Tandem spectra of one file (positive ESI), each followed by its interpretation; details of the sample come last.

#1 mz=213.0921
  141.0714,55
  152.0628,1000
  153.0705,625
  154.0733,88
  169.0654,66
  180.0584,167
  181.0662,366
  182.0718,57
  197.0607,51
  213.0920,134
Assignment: The ion is C14H13O2+. Likely class: Phenols. tR 3.4 min.
Assigned peaks: 213.0920 C14H13O2+ precursor | 197.0607 C13H9O2+ (loss of CH4) | 181.0662 C13H9O+ (loss of CH4O) | 180.0584 C13H8O+• | 169.0654 C12H9O+ (loss of C2H4O) | 153.0705 C12H9+ (loss of C2H4O2) | 152.0628 C12H8+• | 141.0714 C11H9+ (loss of C3H4O2)

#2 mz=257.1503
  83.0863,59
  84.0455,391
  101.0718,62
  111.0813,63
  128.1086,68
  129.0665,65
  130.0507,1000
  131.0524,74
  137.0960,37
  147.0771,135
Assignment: Ion C12H21N2O4+, likely [M+H]+ of C12H20N2O4; structure open. Likely class: Carboxylic acids and derivatives. tR 3.4 min.
Assigned peaks: 147.0771 C5H11N2O3+ | 130.0507 C5H8NO3+ | 129.0665 C5H9N2O2+ | 128.1086 C7H14NO+ | 111.0813 C7H11O+ | 101.0718 C4H9N2O+ | 84.0455 C4H6NO+ | 83.0863 C6H11+
Candidates for C12H20N2O4 [M+H]+, with the chance of each: N(2)-[(2E)-3-methylhex-2-enoyl]-glutamine, CCCC(C)=CC(=O)NC(CCC(N)=O)C(=O)O (17%) | 5-amino-2-(hept-2-enoylamino)-5-oxopentanoic acid, CCCCC=CC(=O)NC(CCC(N)=O)C(=O)O (in silico) (6%) | something else (77%)

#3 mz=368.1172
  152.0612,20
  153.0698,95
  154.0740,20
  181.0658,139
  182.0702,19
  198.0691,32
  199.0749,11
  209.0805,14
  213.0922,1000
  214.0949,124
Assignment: Not annotated. tR 3.8 min.

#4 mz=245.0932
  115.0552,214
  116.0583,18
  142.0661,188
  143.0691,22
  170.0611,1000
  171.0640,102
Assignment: Ion C13H13N2O3+, likely [M+H]+ of C13H12N2O3; structure open. Likely class: Carboxylic acids and derivatives. tR 3.9 min.
Assigned peaks: 170.0611 C11H8NO+ (loss of C2H5NO2) | 142.0661 C10H8N+ | 115.0552 C9H7+
Candidates for C13H12N2O3 [M+H]+, with the chance of each: Indolyl-3-acryloylglycine, O=C(O)CNC(=O)C=Cc1c[nH]c2ccccc12 (30%) | 2-[3-(1H-indol-2-yl)prop-2-enoylamino]acetic acid, O=C(O)CNC(=O)C=Cc1cc2ccccc2[nH]1 (18%) | something else (52%)

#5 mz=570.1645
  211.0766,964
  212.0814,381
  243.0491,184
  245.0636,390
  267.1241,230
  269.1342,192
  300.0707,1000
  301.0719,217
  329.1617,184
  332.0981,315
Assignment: Unassigned. tR 3.8 min.

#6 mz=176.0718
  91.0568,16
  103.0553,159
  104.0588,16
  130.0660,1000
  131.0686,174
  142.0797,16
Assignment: Ion C10H10NO2+, likely [M+H]+ of C10H9NO2; structure open. Likely class: Indoles and derivatives. tR 3.2 min.
Assigned peaks: 130.0660 C9H8N+ (loss of CH2O2) | 103.0553 C8H7+ (loss of C2H3NO2)
Candidates for C10H9NO2 [M+H]+, with the chance of each: Indole-3-acetic acid, O=C(O)Cc1c[nH]c2ccccc12 (44%) | something else (56%)

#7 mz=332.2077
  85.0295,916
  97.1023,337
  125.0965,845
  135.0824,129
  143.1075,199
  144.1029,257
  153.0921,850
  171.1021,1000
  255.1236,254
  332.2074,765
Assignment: [M+H]+ of CAR 9:1;O2, C16H29NO6 (rule-based lipid annotation). The places of the oxygens and of any double bond are not determined. tR 3.5 min.
Assigned peaks: 332.2074 C16H30NO6+ precursor | 255.1236 C13H19O5+ (loss of C3H11NO) | 171.1021 C9H15O3+ | 153.0921 C9H13O2+ | 144.1029 C7H14NO2+ | 143.1075 C8H15O2+ | 125.0965 C8H13O+ | 97.1023 C7H13+ | 85.0295 C4H5O2+

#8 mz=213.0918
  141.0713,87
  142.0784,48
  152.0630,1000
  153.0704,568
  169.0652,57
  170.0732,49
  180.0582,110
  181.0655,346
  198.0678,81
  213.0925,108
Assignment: The ion is C14H13O2+. Likely class: Phenols. tR 3.9 min.
Assigned peaks: 213.0925 C14H13O2+ precursor | 181.0655 C13H9O+ (loss of CH4O) | 180.0582 C13H8O+• | 169.0652 C12H9O+ (loss of C2H4O) | 153.0704 C12H9+ (loss of C2H4O2) | 152.0630 C12H8+• | 141.0713 C11H9+ (loss of C3H4O2)

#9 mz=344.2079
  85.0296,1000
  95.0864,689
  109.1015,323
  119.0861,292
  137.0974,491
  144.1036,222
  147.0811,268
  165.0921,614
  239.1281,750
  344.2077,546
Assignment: CAR 10:2;O2, C17H29NO6, [M+H]+; acylcarnitine by its class-specific fragments. tR 3.8 min.
Assigned peaks: 344.2077 C17H30NO6+ precursor | 239.1281 C13H19O4+ | 165.0921 C10H13O2+ | 147.0811 C10H11O+ | 144.1036 C7H14NO2+ | 137.0974 C9H13O+ | 119.0861 C9H11+ | 109.1015 C8H13+ | 95.0864 C7H11+ | 85.0296 C4H5O2+

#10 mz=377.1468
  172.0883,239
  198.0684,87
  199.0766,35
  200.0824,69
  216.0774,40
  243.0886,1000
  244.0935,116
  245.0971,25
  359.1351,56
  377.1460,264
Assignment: [M+H]+, C17H20N4O6, Cc1cc2nc3c(=O)[nH]c(=O)nc-3n(CC(O)C(O)C(O)CO)c2cc1C, Riboflavin [level 2]. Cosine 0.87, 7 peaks. tR 3.3 min.
Assigned peaks: 377.1460 C17H21N4O6+ precursor | 200.0824 C11H10N3O+ | 172.0883 C10H10N3+

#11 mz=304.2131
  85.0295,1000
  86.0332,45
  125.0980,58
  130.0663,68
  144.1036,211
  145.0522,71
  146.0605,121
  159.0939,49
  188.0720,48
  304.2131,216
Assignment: [M+H]+ of CAR 8:0;O, C15H29NO5 (rule-based lipid annotation). tR 3.7 min.
Assigned peaks: 304.2131 C15H30NO5+ precursor | 146.0605 C9H8NO+ | 144.1036 C7H14NO2+ | 130.0663 C9H8N+ | 85.0295 C4H5O2+

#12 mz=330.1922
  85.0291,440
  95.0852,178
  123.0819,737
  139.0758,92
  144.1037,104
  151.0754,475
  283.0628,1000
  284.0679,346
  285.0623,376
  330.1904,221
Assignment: Lipid: CAR 9:2;O2 (C16H27NO6, [M+H]+). tR 3.2 min.
Assigned peaks: 330.1904 C16H28NO6+ precursor | 151.0754 C9H11O2+ | 144.1037 C7H14NO2+ | 139.0758 C8H11O2+ | 95.0852 C7H11+ | 85.0291 C4H5O2+

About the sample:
The study covers: Homo sapiens, Vigna unguiculata
MS platform: maXis
Study design: Untargeted mass spectrometry of methanol extracts from legume (cowpea) food samples, part of a legume consumption study that also involved human urine. Samples are cowpea varieties and a few complex food samples, with blanks.
Extract: methanol
Study: legume consumption untargeted MS data
